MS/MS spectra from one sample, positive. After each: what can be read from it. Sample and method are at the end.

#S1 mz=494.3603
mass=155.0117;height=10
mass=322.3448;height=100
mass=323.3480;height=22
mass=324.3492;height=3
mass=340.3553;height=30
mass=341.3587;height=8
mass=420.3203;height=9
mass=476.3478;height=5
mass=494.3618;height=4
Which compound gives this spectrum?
Tentative: LPE O-20:1 (C25H52NO6P, [M+H]+). The chain is known only by its carbons and double bonds. Observed at 8.0 min.
Peak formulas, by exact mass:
- 494.3618 C25H53NO6P+ (precursor)
- 476.3478 C25H51NO5P+ (loss of H2O)
- 420.3203 C22H47NO4P+ (loss of C3H6O2)
- 340.3553 C22H46NO+
- 322.3448 C22H44N+

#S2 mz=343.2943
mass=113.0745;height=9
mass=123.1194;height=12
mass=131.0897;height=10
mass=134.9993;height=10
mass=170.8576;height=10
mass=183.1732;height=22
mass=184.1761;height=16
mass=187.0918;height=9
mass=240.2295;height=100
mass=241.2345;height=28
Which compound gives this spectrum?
Ion formula C19H39N2O3+; adduct and structure open. Likely class: Carboxylic acids and derivatives. Observed at 5.5 min.
Peak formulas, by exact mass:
- 240.2295 C15H30NO+
- 183.1732 C12H23O+

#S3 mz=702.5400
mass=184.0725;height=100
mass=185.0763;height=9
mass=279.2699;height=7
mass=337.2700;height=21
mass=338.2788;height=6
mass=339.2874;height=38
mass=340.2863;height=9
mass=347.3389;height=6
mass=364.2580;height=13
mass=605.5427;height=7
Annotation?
Ion formula C39H77NO7P+; adduct and structure open. Likely class: Glycerophospholipids. Observed at 10.9 min.
Peak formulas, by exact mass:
- 364.2580 C18H39NO4P+
- 339.2874 C21H39O3+
- 338.2788 C17H41NO3P+
- 337.2700 C21H37O3+

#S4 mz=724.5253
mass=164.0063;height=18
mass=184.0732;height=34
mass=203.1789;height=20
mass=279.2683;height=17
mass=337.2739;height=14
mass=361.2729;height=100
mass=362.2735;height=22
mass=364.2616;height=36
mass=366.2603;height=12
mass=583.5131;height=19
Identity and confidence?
Ion formula C41H75NO7P+; adduct and structure open. Observed at 11.0 min.
Peak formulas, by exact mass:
- 361.2729 C23H37O3+
- 337.2739 C21H37O3+
- 279.2683 C19H35O+
- 203.1789 C15H23+

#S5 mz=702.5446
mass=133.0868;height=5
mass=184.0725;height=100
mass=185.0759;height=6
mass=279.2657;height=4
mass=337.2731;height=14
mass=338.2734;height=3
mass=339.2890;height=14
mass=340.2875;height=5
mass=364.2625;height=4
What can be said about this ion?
Ion formula C39H77NO7P+; adduct and structure open. Likely class: Glycerophospholipids. Observed at 7.4 min.
Peak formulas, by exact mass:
- 339.2890 C21H39O3+
- 337.2731 C21H37O3+

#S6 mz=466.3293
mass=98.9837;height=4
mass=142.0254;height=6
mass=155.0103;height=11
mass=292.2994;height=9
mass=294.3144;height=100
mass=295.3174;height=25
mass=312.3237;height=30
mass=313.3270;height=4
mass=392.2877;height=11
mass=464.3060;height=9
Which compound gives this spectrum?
C23H49NO6P+; most likely C23H48NO6P as [M+H]+. No structure assigned. Likely class: Glycerophospholipids. Observed at 7.0 min.
Peak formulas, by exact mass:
- 312.3237 C20H42NO+
- 294.3144 C20H40N+
- 292.2994 C20H38N+
- 155.0103 C3H8O5P+
- 142.0254 C2H9NO4P+
- 98.9837 H4O4P+
Ranked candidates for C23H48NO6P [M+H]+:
- CCCCCCCCC=CCCCCCCCCNCCOP(=O)(O)OCC(O)CO (in silico), p=9%
- something else, p=91%

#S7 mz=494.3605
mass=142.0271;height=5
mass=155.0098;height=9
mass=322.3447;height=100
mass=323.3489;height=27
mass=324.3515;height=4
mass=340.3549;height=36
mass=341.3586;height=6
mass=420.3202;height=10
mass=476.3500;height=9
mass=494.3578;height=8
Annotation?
Level 3: C25H52NO6P | [M+H]+ | LPE O-20:1 or isomer. Belongs to ether lysophosphatidylethanolamine. Observed at 8.0 min.
Peak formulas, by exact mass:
- 494.3578 C25H53NO6P+ (precursor)
- 476.3500 C25H51NO5P+ (loss of H2O)
- 420.3202 C22H47NO4P+ (loss of C3H6O2)
- 340.3549 C22H46NO+
- 322.3447 C22H44N+
- 155.0098 C3H8O5P+

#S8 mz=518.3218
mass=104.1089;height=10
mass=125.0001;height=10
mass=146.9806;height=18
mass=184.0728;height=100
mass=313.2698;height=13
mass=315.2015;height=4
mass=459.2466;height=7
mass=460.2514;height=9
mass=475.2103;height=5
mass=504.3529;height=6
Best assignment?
Ion formula C24H50NNaO7P+; adduct and structure open. Observed at 6.6 min.
Peak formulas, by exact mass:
- 459.2466 C21H41NaO7P+ (loss of C3H9N)
- 146.9806 C2H5NaO4P+

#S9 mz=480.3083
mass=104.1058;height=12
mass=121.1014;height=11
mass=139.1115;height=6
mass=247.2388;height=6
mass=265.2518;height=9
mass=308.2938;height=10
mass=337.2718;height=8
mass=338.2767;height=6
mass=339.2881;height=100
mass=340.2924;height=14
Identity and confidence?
Level 3: LPE 18:1 | C23H46NO7P | [M+H]+. Observed at 6.4 min.
Peak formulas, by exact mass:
- 339.2881 C21H39O3+
- 337.2718 C21H37O3+
- 308.2938 C20H38NO+
- 265.2518 C18H33O+
- 139.1115 C9H15O+
- 121.1014 C9H13+

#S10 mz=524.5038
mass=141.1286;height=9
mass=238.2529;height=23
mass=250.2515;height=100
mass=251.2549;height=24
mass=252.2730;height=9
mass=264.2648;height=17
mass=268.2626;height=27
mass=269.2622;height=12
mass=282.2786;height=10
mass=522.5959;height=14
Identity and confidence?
C33H66NO3+; most likely C33H65NO3 as [M+H]+. No structure assigned. Likely class: Sphingolipids. Observed at 10.9 min.
Peak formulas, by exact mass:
- 282.2786 C18H36NO+
- 268.2626 C17H34NO+
- 250.2515 C17H32N+
- 238.2529 C16H32N+

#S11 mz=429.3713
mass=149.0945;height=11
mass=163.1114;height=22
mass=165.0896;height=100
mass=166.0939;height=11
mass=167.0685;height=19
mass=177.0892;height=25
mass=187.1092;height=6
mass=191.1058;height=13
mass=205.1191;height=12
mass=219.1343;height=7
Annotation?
Ion formula C29H49O2+; adduct and structure open. Likely class: Prenol lipids. Observed at 10.3 min.
Peak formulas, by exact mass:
- 191.1058 C12H15O2+
- 177.0892 C11H13O2+
- 165.0896 C10H13O2+
- 163.1114 C11H15O+
- 149.0945 C10H13O+
Ranked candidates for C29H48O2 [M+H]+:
- Cc1c(C)c2c(c(C)c1O)CCC(C)(C=CCC(C)CCCC(C)CCCC(C)C)O2, p=26%
- something else, p=74%

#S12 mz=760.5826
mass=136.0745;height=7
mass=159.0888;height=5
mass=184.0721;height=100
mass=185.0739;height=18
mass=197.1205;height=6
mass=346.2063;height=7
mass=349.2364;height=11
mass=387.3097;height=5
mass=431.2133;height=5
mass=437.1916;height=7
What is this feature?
Level 3: PC 34:1 | C42H82NO8P | [M+H]+. Only the total of carbons and double bonds is known. Observed at 6.3 min.
Peak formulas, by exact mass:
- 387.3097 C22H43O5+
- 349.2364 C21H33O4+
- 136.0745 C8H10NO+

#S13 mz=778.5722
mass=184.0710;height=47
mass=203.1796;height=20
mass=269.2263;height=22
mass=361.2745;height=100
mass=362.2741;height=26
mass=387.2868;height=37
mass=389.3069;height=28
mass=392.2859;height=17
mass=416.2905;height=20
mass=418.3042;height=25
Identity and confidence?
Ion formula C45H81NO7P+; adduct and structure open. Likely class: Glycerophospholipids. Observed at 10.7 min.
Peak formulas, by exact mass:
- 418.3042 C22H45NO4P+
- 389.3069 C28H39N+•
- 387.2868 C25H39O3+
- 269.2263 C20H29+
- 203.1796 C15H23+

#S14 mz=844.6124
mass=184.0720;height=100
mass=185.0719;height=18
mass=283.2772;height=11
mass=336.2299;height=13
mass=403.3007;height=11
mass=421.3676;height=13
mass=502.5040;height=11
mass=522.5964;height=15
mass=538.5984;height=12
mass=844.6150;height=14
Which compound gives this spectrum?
Lipid: PC O-42:8 (C50H86NO7P, [M+H]+). Observed at 9.7 min.
Peak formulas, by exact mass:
- 844.6150 C50H87NO7P+ (precursor)
- 522.5964 C36H76N+
- 421.3676 C27H49O3+
- 403.3007 C29H39O+

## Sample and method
Organism: Homo sapiens
MS platform: maXis
Study design: Sputum from cystic fibrosis patients was cultured at different pH values (5 to 8.5) to see how pH changes the sputum metabolome. Each patient sample is compared across the pH series, with uncultured sputum and a control series (Con) also included.
Treatment: uncultured sputum
Clinical group: cystic fibrosis
Material: cystic fibrosis sputum
Title: WinCF pH Experiment Dec 2015
